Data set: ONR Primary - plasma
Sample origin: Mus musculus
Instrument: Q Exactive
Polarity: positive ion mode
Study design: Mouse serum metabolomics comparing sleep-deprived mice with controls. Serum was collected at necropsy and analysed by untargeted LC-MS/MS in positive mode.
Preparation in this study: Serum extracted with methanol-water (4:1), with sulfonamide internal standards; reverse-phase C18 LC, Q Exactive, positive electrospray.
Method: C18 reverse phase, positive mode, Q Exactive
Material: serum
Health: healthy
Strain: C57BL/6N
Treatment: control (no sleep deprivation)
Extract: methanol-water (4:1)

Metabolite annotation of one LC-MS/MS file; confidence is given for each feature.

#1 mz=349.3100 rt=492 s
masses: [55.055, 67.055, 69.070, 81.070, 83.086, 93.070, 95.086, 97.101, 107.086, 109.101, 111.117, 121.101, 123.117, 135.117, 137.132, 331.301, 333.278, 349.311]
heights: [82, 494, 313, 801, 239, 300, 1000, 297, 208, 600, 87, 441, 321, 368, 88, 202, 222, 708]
Composition C23H41O2+; not identified further. Estimated probability 1.00.
Annotated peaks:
55.055 C4H7+
67.055 C5H7+
69.070 C5H9+
81.070 C6H9+
83.086 C6H11+
93.070 C7H9+
95.086 C7H11+
97.101 C7H13+
107.086 C8H11+
109.101 C8H13+
111.117 C8H15+
121.101 C9H13+
123.117 C9H15+
135.117 C10H15+
137.132 C10H17+
331.301 C23H39O+ (H2O lost)
333.278 C22H37O2+ (CH4 lost)
349.311 C23H41O2+ (precursor)

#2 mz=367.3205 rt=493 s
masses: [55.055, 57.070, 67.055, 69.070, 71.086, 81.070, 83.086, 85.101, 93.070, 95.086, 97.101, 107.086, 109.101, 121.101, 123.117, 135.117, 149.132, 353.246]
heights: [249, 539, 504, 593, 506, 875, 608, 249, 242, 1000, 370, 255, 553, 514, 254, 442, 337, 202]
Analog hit: FA 22:1 | [M+H]+ | delta +27.9949 | +CO. (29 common, 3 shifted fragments) Ion C23H43O3+, neutral C23H42O3.
Annotated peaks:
55.055 C4H7+
57.070 C4H9+
67.055 C5H7+
69.070 C5H9+
71.086 C5H11+
81.070 C6H9+
83.086 C6H11+
85.101 C6H13+
93.070 C7H9+
95.086 C7H11+
97.101 C7H13+
107.086 C8H11+
109.101 C8H13+
121.101 C9H13+
123.117 C9H15+
135.117 C10H15+
149.132 C11H17+

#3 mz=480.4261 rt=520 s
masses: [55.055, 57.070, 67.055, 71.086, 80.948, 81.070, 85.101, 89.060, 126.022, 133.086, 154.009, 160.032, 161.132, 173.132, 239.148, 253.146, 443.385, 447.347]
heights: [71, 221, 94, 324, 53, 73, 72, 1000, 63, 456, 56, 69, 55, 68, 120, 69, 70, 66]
Likely formula C26H54O6 ([M+NH4]+, ion C26H58NO6+). Estimated probability 0.93.
Structure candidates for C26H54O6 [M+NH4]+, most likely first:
0.48 2-[2-[2-[2-(2-hexadecoxyethoxy)ethoxy]ethoxy]ethoxy]ethanol, CCCCCCCCCCCCCCCCOCCOCCOCCOCCOCCO
0.52 not listed
Annotated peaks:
55.055 C4H7+
57.070 C4H9+
67.055 C5H7+
71.086 C5H11+
81.070 C6H9+
85.101 C6H13+
161.132 C12H17+
173.132 C13H17+
239.148 C10H23O6+

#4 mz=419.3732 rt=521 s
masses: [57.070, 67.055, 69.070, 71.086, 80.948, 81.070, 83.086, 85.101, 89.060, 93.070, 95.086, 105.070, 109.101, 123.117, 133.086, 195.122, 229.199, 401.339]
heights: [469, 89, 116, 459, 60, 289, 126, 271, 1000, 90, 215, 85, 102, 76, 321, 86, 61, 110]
Likely formula C24H50O5 ([M+H]+, ion C24H51O5+). Likely class: Organooxygen compounds. Estimated probability 0.93.
Structure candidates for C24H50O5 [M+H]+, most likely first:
0.49 2-[2-[2-(2-hexadecoxyethoxy)ethoxy]ethoxy]ethanol, CCCCCCCCCCCCCCCCOCCOCCOCCOCCO
0.51 not listed
Annotated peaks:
57.070 C4H9+
67.055 C5H7+
69.070 C5H9+
71.086 C5H11+
81.070 C6H9+
83.086 C6H11+
85.101 C6H13+
93.070 C7H9+
95.086 C7H11+
105.070 C8H9+
109.101 C8H13+
123.117 C9H15+
195.122 C8H19O5+

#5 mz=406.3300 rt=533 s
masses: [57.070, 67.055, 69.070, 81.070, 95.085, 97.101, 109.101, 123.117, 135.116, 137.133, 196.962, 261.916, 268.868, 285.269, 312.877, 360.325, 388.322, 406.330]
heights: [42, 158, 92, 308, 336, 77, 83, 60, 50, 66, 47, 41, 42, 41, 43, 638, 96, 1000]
Ion C25H44NO3+; neutral C25H43NO3, RDBE 5; structure open.
Annotated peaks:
57.070 C4H9+
67.055 C5H7+
69.070 C5H9+
81.070 C6H9+
95.085 C7H11+
97.101 C7H13+
109.101 C8H13+
123.117 C9H15+
135.116 C10H15+
137.133 C10H17+
360.325 C24H42NO+ (CH2O2 lost)
388.322 C25H42NO2+ (H2O lost)
406.330 C25H44NO3+ (precursor)

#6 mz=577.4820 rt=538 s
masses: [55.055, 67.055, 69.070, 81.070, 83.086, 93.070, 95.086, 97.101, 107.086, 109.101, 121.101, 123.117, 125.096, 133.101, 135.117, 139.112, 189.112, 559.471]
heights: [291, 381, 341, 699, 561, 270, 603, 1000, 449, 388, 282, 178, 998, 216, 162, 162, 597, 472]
Composition C36H65O5+; not identified further. Estimated probability 0.94.
Annotated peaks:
55.055 C4H7+
67.055 C5H7+
69.070 C5H9+
81.070 C6H9+
83.086 C6H11+
93.070 C7H9+
95.086 C7H11+
97.101 C7H13+
107.086 C8H11+
109.101 C8H13+
121.101 C9H13+
123.117 C9H15+
125.096 C8H13O+
133.101 C10H13+
135.117 C10H15+
139.112 C9H15O+
189.112 C9H17O4+
559.471 C36H63O4+ (H2O lost)

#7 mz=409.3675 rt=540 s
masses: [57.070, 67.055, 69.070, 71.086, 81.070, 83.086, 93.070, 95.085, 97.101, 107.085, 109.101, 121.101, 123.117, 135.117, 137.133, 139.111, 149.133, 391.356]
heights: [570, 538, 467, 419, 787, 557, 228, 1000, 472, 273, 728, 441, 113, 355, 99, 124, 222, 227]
Composition C26H49O3+; not identified further. Estimated probability 0.98.
Annotated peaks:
57.070 C4H9+
67.055 C5H7+
69.070 C5H9+
71.086 C5H11+
81.070 C6H9+
83.086 C6H11+
93.070 C7H9+
95.085 C7H11+
97.101 C7H13+
107.085 C8H11+
109.101 C8H13+
121.101 C9H13+
123.117 C9H15+
135.117 C10H15+
137.133 C10H17+
139.111 C9H15O+
149.133 C11H17+
391.356 C26H47O2+ (H2O lost)

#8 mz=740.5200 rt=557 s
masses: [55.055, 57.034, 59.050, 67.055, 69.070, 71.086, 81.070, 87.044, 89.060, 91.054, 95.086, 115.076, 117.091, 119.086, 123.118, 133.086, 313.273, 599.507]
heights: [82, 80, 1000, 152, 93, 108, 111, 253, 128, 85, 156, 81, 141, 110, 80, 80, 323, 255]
Composition C41H75NO8P+; not identified further. Likely class: Glycerophospholipids. Estimated probability 0.96.
Annotated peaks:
55.055 C4H7+
57.034 C3H5O+
59.050 C3H7O+
67.055 C5H7+
69.070 C5H9+
71.086 C5H11+
81.070 C6H9+
87.044 C4H7O2+
91.054 C7H7+
95.086 C7H11+
115.076 C6H11O2+
117.091 C6H13O2+
119.086 C9H11+
123.118 C9H15+
313.273 C19H37O3+

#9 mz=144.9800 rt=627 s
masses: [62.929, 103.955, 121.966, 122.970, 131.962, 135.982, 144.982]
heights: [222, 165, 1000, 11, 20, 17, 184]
No confident match or formula.

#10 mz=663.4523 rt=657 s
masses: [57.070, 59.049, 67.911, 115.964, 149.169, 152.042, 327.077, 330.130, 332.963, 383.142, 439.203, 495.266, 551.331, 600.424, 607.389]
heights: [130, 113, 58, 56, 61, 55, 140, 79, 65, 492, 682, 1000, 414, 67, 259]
Unknown.

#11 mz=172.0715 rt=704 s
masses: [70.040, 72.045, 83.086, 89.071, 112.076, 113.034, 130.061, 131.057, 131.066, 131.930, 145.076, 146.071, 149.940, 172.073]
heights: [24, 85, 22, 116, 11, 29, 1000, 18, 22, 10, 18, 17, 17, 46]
Likely formula C6H9N3O3 ([M+H]+, ion C6H10N3O3+). Estimated probability 0.91.
Annotated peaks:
72.045 C3H6NO+
89.071 C3H9N2O+ (C3HNO2 lost)
130.061 C4H8N3O2+ (C2H2O lost)
172.073 C6H10N3O3+ (precursor)
